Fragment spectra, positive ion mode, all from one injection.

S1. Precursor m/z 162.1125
43.0177=63.67 C2H3O+
44.0493=3.63
45.0571=2.66
57.0333=16.58 C3H5O+
58.0649=5.62 C3H8N+
59.0728=6.03
60.0806=100.00 C3H10N+
62.9289=12.83
79.9554=6.93
85.0282=53.32 C4H5O2+ (loss of C3H11NO)
102.0912=38.45 C5H12NO+ (loss of C2H4O2)
103.0388=68.26 C4H7O3+ (loss of C3H9N)
121.9659=2.31
138.9925=11.40
162.1123=73.34 precursor
Annotation?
The ion is C7H16NO3+. (p = 1.00). Retention time: 675 s. CE 35.

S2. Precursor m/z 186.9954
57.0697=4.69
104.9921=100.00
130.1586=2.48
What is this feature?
No annotation. Retention time: 675 s. CE 35.

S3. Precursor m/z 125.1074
41.0385=3.06 C3H5+ (loss of C4H8N2)
42.0337=7.60 C2H4N+ (loss of C5H9N)
48.9946=2.31
57.0697=17.82 C4H9+ (loss of C3H4N2)
69.0445=32.45 C3H5N2+ (loss of C4H8)
74.8972=2.59
84.0443=3.40
95.0602=7.12 C5H7N2+ (loss of C2H6)
109.0758=18.49 C6H9N2+ (loss of CH4)
110.0835=23.21
125.1071=100.00 precursor
Best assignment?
The ion is C7H13N2+. (p = 1.00). Retention time: 675 s. CE 35.

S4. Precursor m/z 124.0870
42.0337=63.38 C2H4N+ (loss of C4H6N2)
56.9894=3.89
64.8867=4.28
66.0336=4.46 C4H4N+ (loss of C2H6N2)
68.0105=4.03
82.9448=7.41
83.0602=38.57 C4H7N2+ (loss of C2H3N)
100.9481=3.84
107.0601=4.28 C6H7N2+ (loss of NH3)
118.9908=3.89
124.0867=100.00 precursor
Best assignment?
The ion is C6H10N3+. (p = 0.98). Retention time: 675 s. CE 35.

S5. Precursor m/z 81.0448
40.0181=100.00 C2H2N+ (loss of C2H3N)
54.0337=91.55 C3H4N+ (loss of HCN)
56.9739=24.02
58.0246=25.66
79.0539=29.69
Annotation?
The ion is C4H5N2+. (p = 0.99). Retention time: 676 s. CE 35.

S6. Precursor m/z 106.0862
42.0337=35.16 C2H4N+ (loss of C2H8O2)
44.0493=48.17 C2H6N+ (loss of C2H6O2)
45.0334=52.69 C2H5O+ (loss of C2H7NO)
70.0649=100.00 C4H8N+ (loss of 2 H2O)
88.0754=90.72 C4H10NO+ (loss of H2O)
89.9489=5.80
106.0860=67.38 precursor
Which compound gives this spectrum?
Neutral formula C4H11NO2 ([M+H]+); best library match Diethanolamine, SMILES OCCNCCO. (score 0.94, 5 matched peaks). Retention time: 676 s. CE 35.

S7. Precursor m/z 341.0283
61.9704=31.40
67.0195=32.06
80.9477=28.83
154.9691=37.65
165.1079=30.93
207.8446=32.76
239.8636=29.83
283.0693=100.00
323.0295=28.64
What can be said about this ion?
Unassigned. Retention time: 676 s. CE 35.

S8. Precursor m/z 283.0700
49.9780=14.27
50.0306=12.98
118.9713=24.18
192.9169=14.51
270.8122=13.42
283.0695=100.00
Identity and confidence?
Unknown. Retention time: 678 s. CE 35.

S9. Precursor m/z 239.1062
44.0493=7.38 C2H6N+
45.0333=8.37 C2H5O+
56.0493=6.75
70.0649=62.55 C4H8N+
84.0805=31.20 C5H10N+
88.0754=80.18 C4H10NO+
97.0758=17.03 C5H9N2+
99.0914=18.29 C5H11N2+
100.0754=9.47 C5H10NO+
112.0992=28.81
113.1070=5.12
120.0110=4.18
128.0941=18.35
131.1176=100.00 C6H15N2O+ (piece *N1CCN(CCO)CC1)
143.1176=9.10 C7H15N2O+ (piece *CN1CCN(CCO)CC1)
152.0373=25.24 C4H10NO3S+ (loss of C4H9NO)
192.0560=4.03
239.1057=92.58 precursor
Best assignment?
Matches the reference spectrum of 4-(2-Hydroxyethyl)-1-piperazineethanesulfonic acid. Formula C8H18N2O4S, ion [M+H]+, structure O=S(=O)(O)CCN1CCN(CCO)CC1. Retention time: 678 s. CE 35.

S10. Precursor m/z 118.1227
58.0649=11.36 C3H8N+ (loss of C3H8O)
59.0728=2.69
74.0598=2.94
86.0962=100.00 C5H12N+ (loss of CH4O)
100.1118=3.33
101.1197=2.37
118.1224=15.28 precursor
What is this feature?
The ion is C6H16NO+. (p = 1.00). Retention time: 679 s. CE 35.

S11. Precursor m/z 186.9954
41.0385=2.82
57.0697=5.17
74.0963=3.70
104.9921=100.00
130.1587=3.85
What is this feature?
No confident match or formula. Retention time: 680 s. CE 35.

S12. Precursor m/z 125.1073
41.0385=4.18 C3H5+ (loss of C4H8N2)
42.0337=7.71 C2H4N+ (loss of C5H9N)
43.0178=2.96
57.0698=16.32 C4H9+ (loss of C3H4N2)
65.0697=2.47
66.9988=2.25
69.0446=33.50 C3H5N2+ (loss of C4H8)
84.0444=3.04
89.8643=2.65
95.0602=8.43 C5H7N2+ (loss of C2H6)
109.0759=25.68 C6H9N2+ (loss of CH4)
110.0836=21.36
125.1072=100.00 precursor
What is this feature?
The ion is C7H13N2+. (p = 1.00). Retention time: 681 s. CE 35.

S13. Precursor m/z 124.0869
42.0337=57.76 C2H4N+ (loss of C4H6N2)
75.9807=3.71
83.0602=37.89 C4H7N2+ (loss of C2H3N)
107.0603=5.61 C6H7N2+ (loss of NH3)
124.0867=100.00 precursor
What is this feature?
The ion is C6H10N3+. (p = 1.00). Retention time: 681 s. CE 35.

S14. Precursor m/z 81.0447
40.0181=100.00 C2H2N+ (loss of C2H3N)
46.9426=30.00
54.0336=76.07 C3H4N+ (loss of HCN)
66.0701=25.49
81.0444=46.70 precursor
What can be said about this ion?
The ion is C4H5N2+. (p = 1.00). Retention time: 681 s. CE 35.

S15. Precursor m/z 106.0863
41.0386=7.90 C3H5+ (loss of CH7NO2)
42.0337=42.38 C2H4N+ (loss of C2H8O2)
44.0494=57.28 C2H6N+ (loss of C2H6O2)
45.0334=59.77 C2H5O+ (loss of C2H7NO)
70.0649=100.00 C4H8N+ (loss of 2 H2O)
88.0755=99.07 C4H10NO+ (loss of H2O)
106.0861=75.78 precursor
Identity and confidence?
Neutral formula C4H11NO2 ([M+H]+); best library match Diethanolamine, SMILES C(O)CNCCO. A positional isomer or stereoisomer could give the same spectrum. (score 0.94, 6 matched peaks). Retention time: 681 s. CE 35.

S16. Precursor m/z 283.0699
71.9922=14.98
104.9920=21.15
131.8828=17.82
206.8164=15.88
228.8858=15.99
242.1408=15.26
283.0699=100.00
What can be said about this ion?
No confident match or formula. Retention time: 683 s. CE 35.

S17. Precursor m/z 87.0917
42.0337=3.94 C2H4N+ (loss of C2H7N)
43.0178=1.70
44.0494=82.86 C2H6N+ (loss of C2H5N)
46.0650=2.89
70.0649=8.67 C4H8N+ (loss of NH3)
85.0759=2.24
87.0915=100.00 precursor
What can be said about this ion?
The ion is C4H11N2+. (p = 1.00). Retention time: 683 s. CE 35.

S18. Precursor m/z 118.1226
58.0650=9.33 C3H8N+ (loss of C3H8O)
59.0728=2.14
74.0599=2.93
86.0963=100.00 C5H12N+ (loss of CH4O)
100.1119=4.33 C6H14N+ (loss of H2O)
101.1198=2.35
118.1224=14.88 precursor
What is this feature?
The ion is C6H16NO+. (p = 1.00). Retention time: 683 s. CE 35.

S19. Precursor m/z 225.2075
44.0493=9.30 C2H6N+
70.0649=31.93 C4H8N+
79.0541=2.22
82.0648=4.39 C5H8N+
96.0806=100.00 C6H10N+
98.0963=2.61
113.1071=5.75 C6H13N2+
119.0187=2.16
139.1226=5.66 C8H15N2+ (loss of C4H10N2)
142.9482=2.22
208.1805=6.92 C12H22N3+ (loss of NH3)
225.2071=4.16 precursor
What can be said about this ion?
Ion C12H25N4+, likely [M+H]+ of C12H24N4; structure open. (p = 0.91). Retention time: 684 s. CE 35.
Structure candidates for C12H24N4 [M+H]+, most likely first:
- 19% CC1CC2NC(C)NC3NC(C)CC(N1)C23
- 8% 5,12-dimethyl-1,4,8,11-tetrazacyclotetradeca-4,11-diene, CC1=NCCNCCC(C)=NCCNCC1
- 7% CC1CC2NC(C)CC3NC(C)CC(N1)N32
- 66% something else

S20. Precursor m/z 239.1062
44.0493=9.45 C2H6N+
45.0333=12.92 C2H5O+
56.0493=7.32
70.0649=60.45 C4H8N+
84.0806=33.81 C5H10N+
88.0754=78.76 C4H10NO+
89.0593=7.86
97.0758=18.07 C5H9N2+
99.0914=26.39 C5H11N2+
100.0754=11.38 C5H10NO+
112.0992=35.21
113.1071=4.32
128.0941=18.93
131.1176=100.00 C6H15N2O+ (piece *N1CCN(CCO)CC1)
143.1178=9.86 C7H15N2O+ (piece *CN1CCN(CCO)CC1)
152.0373=26.34 C4H10NO3S+ (loss of C4H9NO)
164.0371=4.84 C5H10NO3S+ (loss of C3H9NO)
239.1059=99.32 precursor
Best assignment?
[M+H]+, C8H18N2O4S, S(=O)(=O)(O)CCN1CCN(CCO)CC1, 4-(2-Hydroxyethyl)-1-piperazineethanesulfonic acid [level 2]. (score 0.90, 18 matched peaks). Retention time: 685 s. CE 35.

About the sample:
Sample origin: Homo sapiens
Instrument: Thermo Orbitrap Fusion Lumos Tribrid
Method: HILIC positive mode
Treatment: untreated control
Health: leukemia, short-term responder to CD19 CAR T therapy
Material: CAR-T cells
Sample: outcome: Short term responders
Title: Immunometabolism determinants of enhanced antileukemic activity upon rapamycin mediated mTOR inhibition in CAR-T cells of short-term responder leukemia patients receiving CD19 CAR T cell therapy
